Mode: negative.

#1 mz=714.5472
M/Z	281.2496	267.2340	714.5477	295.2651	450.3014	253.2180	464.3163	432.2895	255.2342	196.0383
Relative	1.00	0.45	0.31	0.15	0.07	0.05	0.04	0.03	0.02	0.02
ann	C18H33O2-	C17H31O2-	C40H77NO7P- precursor	C19H35O2-	C22H45NO6P-	C16H29O2-	-	-	-	-
-> Composition C40H77NO7P-; not identified further. Likely class: Glycerophospholipids. Confidence 1.00. Observed at 729 s. Energy setting: 25.

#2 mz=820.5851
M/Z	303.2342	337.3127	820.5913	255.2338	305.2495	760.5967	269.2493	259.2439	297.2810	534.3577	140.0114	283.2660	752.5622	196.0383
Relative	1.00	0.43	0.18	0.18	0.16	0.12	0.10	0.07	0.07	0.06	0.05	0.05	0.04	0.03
ann	C20H31O2-	C22H41O2-	C47H83NO8P- precursor	C16H31O2-	C20H33O2-	-	C17H33O2-	C19H31-	C19H37O2-	C27H53NO7P-	C2H7NO4P-	C18H35O2-	-	-
-> Likely formula C47H84NO8P ([M-H]-, ion C47H83NO8P-). Likely class: Glycerophospholipids. Confidence 0.99. Observed at 730 s. Energy setting: 25.

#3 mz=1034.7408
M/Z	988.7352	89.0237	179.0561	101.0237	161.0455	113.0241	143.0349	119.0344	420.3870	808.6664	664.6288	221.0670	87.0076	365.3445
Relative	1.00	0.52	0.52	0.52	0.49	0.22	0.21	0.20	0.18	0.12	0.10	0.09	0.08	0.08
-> Unknown. Observed at 730 s. Energy setting: 25.

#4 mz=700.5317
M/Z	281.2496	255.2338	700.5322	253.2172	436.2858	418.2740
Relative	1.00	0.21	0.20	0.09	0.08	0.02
ann	C18H33O2-	C16H31O2-	C39H75NO7P- precursor	C16H29O2-	C21H43NO6P-	-
-> Likely formula C39H76NO7P ([M-H]-, ion C39H75NO7P-). Likely class: Glycerophospholipids. Confidence 0.99. Observed at 731 s. Energy setting: 25.

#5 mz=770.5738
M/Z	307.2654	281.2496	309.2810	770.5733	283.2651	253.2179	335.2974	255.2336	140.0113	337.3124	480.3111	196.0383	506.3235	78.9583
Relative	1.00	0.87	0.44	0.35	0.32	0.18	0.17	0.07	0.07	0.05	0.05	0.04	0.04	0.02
ann	C20H35O2-	C18H33O2-	C20H37O2-	C43H81NO8P- precursor	C18H35O2-	C16H29O2-	C22H39O2-	C16H31O2-	-	C22H41O2-	C23H47NO7P-	-	-	-
-> Level 3: PE 38:2 | C43H82NO8P | [M-H]-. Observed at 732 s. Energy setting: 25.

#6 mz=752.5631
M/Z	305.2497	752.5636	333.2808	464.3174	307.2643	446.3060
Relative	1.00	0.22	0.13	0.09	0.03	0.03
ann	C20H33O2-	C43H79NO7P- precursor	C22H37O2-	C23H47NO6P-	-	-
-> Likely formula C43H80NO7P ([M-H]-, ion C43H79NO7P-). Likely class: Glycerophospholipids. Confidence 1.00. Observed at 732 s. Energy setting: 25.

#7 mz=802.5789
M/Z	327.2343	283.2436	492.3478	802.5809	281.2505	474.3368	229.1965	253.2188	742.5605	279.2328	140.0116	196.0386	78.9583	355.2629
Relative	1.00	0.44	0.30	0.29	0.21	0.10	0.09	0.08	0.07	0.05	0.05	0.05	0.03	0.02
ann	C22H31O2-	C21H31-	C25H51NO6P-	C47H81NO7P- precursor	C18H33O2-	C25H49NO5P-	C17H25-	C16H29O2-	-	C18H31O2-	C2H7NO4P-	C5H11NO5P-	-	-
-> Likely formula C47H82NO7P ([M-H]-, ion C47H81NO7P-). Likely class: Glycerophospholipids. Confidence 0.97. Observed at 732 s. Energy setting: 25.

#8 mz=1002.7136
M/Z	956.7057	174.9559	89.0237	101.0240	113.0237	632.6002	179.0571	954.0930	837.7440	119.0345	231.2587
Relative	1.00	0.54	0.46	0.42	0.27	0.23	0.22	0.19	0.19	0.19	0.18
ann	C53H98NO13- (CH2O2 lost)	-	-	C4H5O3-	-	C41H78NO3-	C6H11O6-	-	-	C4H7O4-	-
-> Composition C54H100NO15-; not identified further. Likely class: Sphingolipids. Confidence 0.97. Observed at 733 s. Energy setting: 25.

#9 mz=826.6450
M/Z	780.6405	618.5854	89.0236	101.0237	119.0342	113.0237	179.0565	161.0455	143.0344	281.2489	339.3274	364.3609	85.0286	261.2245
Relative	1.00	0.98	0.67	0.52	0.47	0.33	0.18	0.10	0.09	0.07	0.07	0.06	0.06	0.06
ann	C46H86NO8- (CH2O2 lost)	C40H76NO3-	-	-	-	-	C6H11O6-	C6H9O5-	-	C18H33O2-	C22H43O2-	-	-	-
-> Composition C47H88NO10-; not identified further. Confidence 0.97. Observed at 734 s. Energy setting: 25.

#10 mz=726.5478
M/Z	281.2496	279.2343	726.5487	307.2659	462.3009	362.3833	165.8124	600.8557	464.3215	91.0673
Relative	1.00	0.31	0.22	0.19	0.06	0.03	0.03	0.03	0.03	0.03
ann	C18H33O2-	C18H31O2-	C41H77NO7P- precursor	C20H35O2-	C23H45NO6P-	-	-	-	-	-
-> Likely formula C41H78NO7P ([M-H]-, ion C41H77NO7P-). Likely class: Glycerophospholipids. Confidence 0.97. Observed at 734 s. Energy setting: 25.

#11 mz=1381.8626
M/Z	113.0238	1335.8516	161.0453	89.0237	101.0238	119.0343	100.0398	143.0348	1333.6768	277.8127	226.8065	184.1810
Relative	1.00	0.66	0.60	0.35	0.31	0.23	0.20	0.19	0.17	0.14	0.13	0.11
ann	C5H5O3-	-	C6H9O5-	-	C4H5O3-	-	C4H6NO2-	C6H7O4-	-	-	-	-
-> Composition C69H125N2O25-; not identified further. Likely class: Sphingolipids. Confidence 0.95. Observed at 736 s. Energy setting: 25.

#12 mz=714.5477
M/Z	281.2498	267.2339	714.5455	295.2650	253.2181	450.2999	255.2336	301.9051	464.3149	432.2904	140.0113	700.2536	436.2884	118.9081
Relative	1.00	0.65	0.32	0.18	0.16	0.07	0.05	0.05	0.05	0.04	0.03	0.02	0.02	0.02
ann	C18H33O2-	C17H31O2-	C40H77NO7P- precursor	C19H35O2-	C16H29O2-	C22H45NO6P-	C16H31O2-	-	C23H47NO6P-	-	-	-	-	-
-> Likely formula C40H78NO7P ([M-H]-, ion C40H77NO7P-). Likely class: Glycerophospholipids. Confidence 0.97. Observed at 736 s. Energy setting: 25.

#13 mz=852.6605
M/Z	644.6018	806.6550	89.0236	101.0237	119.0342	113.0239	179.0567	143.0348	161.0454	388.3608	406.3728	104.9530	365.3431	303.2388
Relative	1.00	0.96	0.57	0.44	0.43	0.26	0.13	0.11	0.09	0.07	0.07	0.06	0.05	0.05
ann	C42H78NO3-	C48H88NO8- (CH2O2 lost)	-	-	-	C5H5O3-	C6H11O6-	C6H7O4-	C6H9O5-	C26H46NO-	-	-	C24H45O2-	-
-> Composition C49H90NO10-; not identified further. Likely class: Sphingolipids. Confidence 0.99. Observed at 737 s. Energy setting: 25.

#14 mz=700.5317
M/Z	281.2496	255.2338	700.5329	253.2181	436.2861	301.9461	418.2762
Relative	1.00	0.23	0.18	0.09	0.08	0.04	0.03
ann	C18H33O2-	C16H31O2-	C39H75NO7P- precursor	C16H29O2-	C21H43NO6P-	-	-
-> Likely formula C39H76NO7P ([M-H]-, ion C39H75NO7P-). Likely class: Glycerophospholipids. Confidence 0.99. Observed at 737 s. Energy setting: 25.

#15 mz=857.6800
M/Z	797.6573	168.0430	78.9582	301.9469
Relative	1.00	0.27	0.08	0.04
ann	C46H90N2O6P- (C2H4O2 lost)	C4H11NO4P-	-	-
-> Lipid: SM 42:2;O2 (C47H93N2O6P, [M+HCOO]-). Only the total of carbons and double bonds is known. Observed at 738 s. Energy setting: 25.

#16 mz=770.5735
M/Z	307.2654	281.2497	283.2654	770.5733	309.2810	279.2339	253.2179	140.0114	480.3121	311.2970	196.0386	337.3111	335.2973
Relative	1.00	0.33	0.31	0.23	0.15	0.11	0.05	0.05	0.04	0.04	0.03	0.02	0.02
ann	C20H35O2-	C18H33O2-	C18H35O2-	C43H81NO8P- precursor	C20H37O2-	C18H31O2-	C16H29O2-	C2H7NO4P-	C23H47NO7P-	-	-	-	-
-> Lipid: PE 38:2 (C43H82NO8P, [M-H]-). Observed at 739 s. Energy setting: 25.

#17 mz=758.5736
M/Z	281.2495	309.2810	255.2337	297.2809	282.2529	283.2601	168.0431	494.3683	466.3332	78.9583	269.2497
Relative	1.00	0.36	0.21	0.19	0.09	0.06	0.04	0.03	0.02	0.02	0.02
ann	C18H33O2-	C20H37O2-	C16H31O2-	C19H37O2-	-	-	C4H11NO4P-	-	-	-	-
-> Lipid: PE 18:1_19:0 (C42H82NO8P, [M-H]-). Observed at 739 s. Energy setting: 25.

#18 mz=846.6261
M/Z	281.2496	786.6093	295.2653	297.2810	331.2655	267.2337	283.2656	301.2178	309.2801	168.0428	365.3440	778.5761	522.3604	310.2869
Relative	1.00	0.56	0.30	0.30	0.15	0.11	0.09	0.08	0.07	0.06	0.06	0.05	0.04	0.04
ann	C18H33O2-	-	C19H35O2-	C19H37O2-	C22H35O2-	C17H31O2-	C18H35O2-	C20H29O2-	C20H37O2-	C4H11NO4P-	C24H45O2-	-	-	-
-> Fragments are those of a phosphatidylcholine. Mass fits PC 18:1_19:0, C45H88NO8P, as [M+HCOO]-. Observed at 740 s. Energy setting: 25.

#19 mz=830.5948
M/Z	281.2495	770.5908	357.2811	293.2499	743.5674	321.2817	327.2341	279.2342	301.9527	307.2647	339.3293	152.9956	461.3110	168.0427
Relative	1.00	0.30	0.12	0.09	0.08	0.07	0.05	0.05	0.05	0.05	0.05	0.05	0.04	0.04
ann	C18H33O2-	-	C24H37O2-	C19H33O2-	-	C21H37O2-	C22H31O2-	C18H31O2-	-	C20H35O2-	-	C3H6O5P-	-	C4H11NO4P-
-> Composition C45H85NO10P-; not identified further. Likely class: Glycerophospholipids. Confidence 0.99. Observed at 740 s. Energy setting: 25.

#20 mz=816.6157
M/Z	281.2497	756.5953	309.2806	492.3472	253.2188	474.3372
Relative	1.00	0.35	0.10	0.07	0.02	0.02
ann	C18H33O2-	C43H83NO7P- (C2H4O2 lost)	C20H37O2-	C25H51NO6P-	-	-
-> Likely formula C44H86NO7P ([M+HCOO]-, ion C45H87NO9P-). Likely class: Glycerophospholipids. Confidence 0.98. Observed at 741 s. Energy setting: 25.

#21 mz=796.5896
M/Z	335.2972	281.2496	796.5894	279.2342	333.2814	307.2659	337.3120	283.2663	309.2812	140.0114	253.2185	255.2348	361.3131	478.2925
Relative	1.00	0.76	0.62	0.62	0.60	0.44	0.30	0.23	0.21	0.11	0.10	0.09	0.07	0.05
ann	C22H39O2-	C18H33O2-	C45H83NO8P- precursor	C18H31O2-	C22H37O2-	C20H35O2-	C22H41O2-	-	C20H37O2-	C2H7NO4P-	C16H29O2-	-	C24H41O2-	-
-> phosphatidylethanolamine; PE 40:3; C45H84NO8P; [M-H]-. Observed at 741 s. Energy setting: 25.

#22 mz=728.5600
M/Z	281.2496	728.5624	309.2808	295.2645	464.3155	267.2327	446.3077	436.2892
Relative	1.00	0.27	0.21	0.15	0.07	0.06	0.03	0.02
ann	C18H33O2-	C41H79NO7P- precursor	C20H37O2-	C19H35O2-	C23H47NO6P-	-	-	-
-> Likely formula C41H80NO7P ([M-H]-, ion C41H79NO7P-). Likely class: Glycerophospholipids. Confidence 0.97. Observed at 742 s. Energy setting: 25.

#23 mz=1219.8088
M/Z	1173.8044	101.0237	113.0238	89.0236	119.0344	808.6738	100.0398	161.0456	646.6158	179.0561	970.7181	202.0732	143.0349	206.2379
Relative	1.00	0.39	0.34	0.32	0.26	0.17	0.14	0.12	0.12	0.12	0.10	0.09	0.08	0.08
ann	C62H113N2O18- (CH2O2 lost)	-	C5H5O3-	-	C4H7O4-	C51H88N2O5-•	C4H6NO2-	C6H9O5-	-	C6H11O6-	-	C8H12NO5-	C6H7O4-	-
-> Composition C63H115N2O20-; not identified further. Likely class: Sphingolipids. Confidence 0.94. Observed at 742 s. Energy setting: 25.

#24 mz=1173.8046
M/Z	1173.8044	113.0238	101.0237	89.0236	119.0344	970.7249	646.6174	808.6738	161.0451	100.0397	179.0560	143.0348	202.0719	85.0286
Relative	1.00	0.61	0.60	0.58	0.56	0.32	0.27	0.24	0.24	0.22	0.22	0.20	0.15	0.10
ann	C62H113N2O18- precursor	C5H5O3-	-	-	C4H7O4-	C54H100NO13-	-	C51H88N2O5-•	C6H9O5-	-	C6H11O6-	C6H7O4-	C8H12NO5-	-
-> Composition C62H113N2O18-; not identified further. Likely class: Sphingolipids. Confidence 0.92. Observed at 742 s. Energy setting: 25.

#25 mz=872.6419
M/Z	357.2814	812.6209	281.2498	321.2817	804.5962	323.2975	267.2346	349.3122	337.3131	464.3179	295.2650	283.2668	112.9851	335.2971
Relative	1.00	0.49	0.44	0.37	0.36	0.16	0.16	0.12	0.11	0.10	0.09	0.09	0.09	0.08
ann	C24H37O2-	C46H87NO8P- (C2H4O2 lost)	C18H33O2-	C21H37O2-	C47H83NO7P- (CH8O3 lost)	C21H39O2-	C17H31O2-	C23H41O2-	C22H41O2-	C30H42NO3-	C19H35O2-	-	-	C22H39O2-
-> phosphatidylcholine; PC 39:2; C47H90NO8P; [M+HCOO]-. Observed at 742 s. Energy setting: 25.

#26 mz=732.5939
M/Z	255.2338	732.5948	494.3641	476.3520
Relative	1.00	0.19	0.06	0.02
ann	C16H31O2-	C41H83NO7P- precursor	C25H53NO6P-	-
-> Composition C41H83NO7P-; not identified further. Likely class: Glycerophospholipids. Confidence 1.00. Observed at 744 s. Energy setting: 25.

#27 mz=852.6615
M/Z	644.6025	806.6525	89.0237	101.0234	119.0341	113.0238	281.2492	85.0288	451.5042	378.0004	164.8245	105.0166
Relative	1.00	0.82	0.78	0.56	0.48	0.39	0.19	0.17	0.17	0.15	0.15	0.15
ann	C42H78NO3-	C48H88NO8- (CH2O2 lost)	C3H5O3-	-	-	-	C18H33O2-	C4H5O2-	-	-	-	-
-> Composition C49H90NO10-; not identified further. Likely class: Sphingolipids. Confidence 0.99. Observed at 745 s. Energy setting: 25.

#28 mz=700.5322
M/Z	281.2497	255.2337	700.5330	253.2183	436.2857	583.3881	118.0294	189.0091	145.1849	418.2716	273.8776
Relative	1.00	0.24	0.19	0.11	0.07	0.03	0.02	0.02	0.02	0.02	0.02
ann	C18H33O2-	C16H31O2-	C39H75NO7P- precursor	C16H29O2-	C21H43NO6P-	-	-	-	-	-	-
-> Likely formula C39H76NO7P ([M-H]-, ion C39H75NO7P-). Likely class: Glycerophospholipids. Confidence 0.98. Observed at 745 s. Energy setting: 25.

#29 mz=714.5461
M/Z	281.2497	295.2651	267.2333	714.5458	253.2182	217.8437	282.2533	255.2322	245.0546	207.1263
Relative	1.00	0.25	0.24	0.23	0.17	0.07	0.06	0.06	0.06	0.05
ann	C18H33O2-	C19H35O2-	C17H31O2-	C40H77NO7P- precursor	C16H29O2-	-	-	-	-	-
-> Likely formula C40H78NO7P ([M-H]-, ion C40H77NO7P-). Likely class: Glycerophospholipids. Confidence 0.93. Observed at 745 s. Energy setting: 25.

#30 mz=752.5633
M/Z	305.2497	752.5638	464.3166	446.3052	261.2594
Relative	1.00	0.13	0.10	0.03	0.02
ann	C20H33O2-	C43H79NO7P- precursor	C23H47NO6P-	-	-
-> Likely formula C43H80NO7P ([M-H]-, ion C43H79NO7P-). Likely class: Glycerophospholipids. Confidence 1.00. Observed at 746 s. Energy setting: 25.

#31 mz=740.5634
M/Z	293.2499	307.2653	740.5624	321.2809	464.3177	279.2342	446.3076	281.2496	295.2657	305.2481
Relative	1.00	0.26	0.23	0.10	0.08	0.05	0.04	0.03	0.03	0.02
ann	C19H33O2-	C20H35O2-	C42H79NO7P- precursor	C21H37O2-	-	C18H31O2-	-	-	-	-
-> Likely formula C42H80NO7P ([M-H]-, ion C42H79NO7P-). Likely class: Glycerophospholipids. Confidence 0.98. Observed at 747 s. Energy setting: 25.

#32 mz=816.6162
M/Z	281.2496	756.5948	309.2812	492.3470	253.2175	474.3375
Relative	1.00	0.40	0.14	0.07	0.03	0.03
ann	C18H33O2-	C43H83NO7P- (C2H4O2 lost)	C20H37O2-	C25H51NO6P-	-	-
-> Likely formula C44H86NO7P ([M+HCOO]-, ion C45H87NO9P-). Likely class: Glycerophospholipids. Confidence 0.98. Observed at 747 s. Energy setting: 25.

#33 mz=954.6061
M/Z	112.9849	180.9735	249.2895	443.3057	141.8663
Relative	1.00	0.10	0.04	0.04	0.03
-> Unassigned. Observed at 748 s. Energy setting: 25.

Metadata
Sample origin: Homo sapiens
Instrument: ABI Sciex 6600 TripleTOF
Run details: material: Cultured cells; genotype: wild type; strain: PLC/PRF/5 (PLC) hepatocellular carcinoma cell line; chromatography: HILIC; ACQUITY UPLC BEH Amide (100 x 2.1mm,1.7um)
Project: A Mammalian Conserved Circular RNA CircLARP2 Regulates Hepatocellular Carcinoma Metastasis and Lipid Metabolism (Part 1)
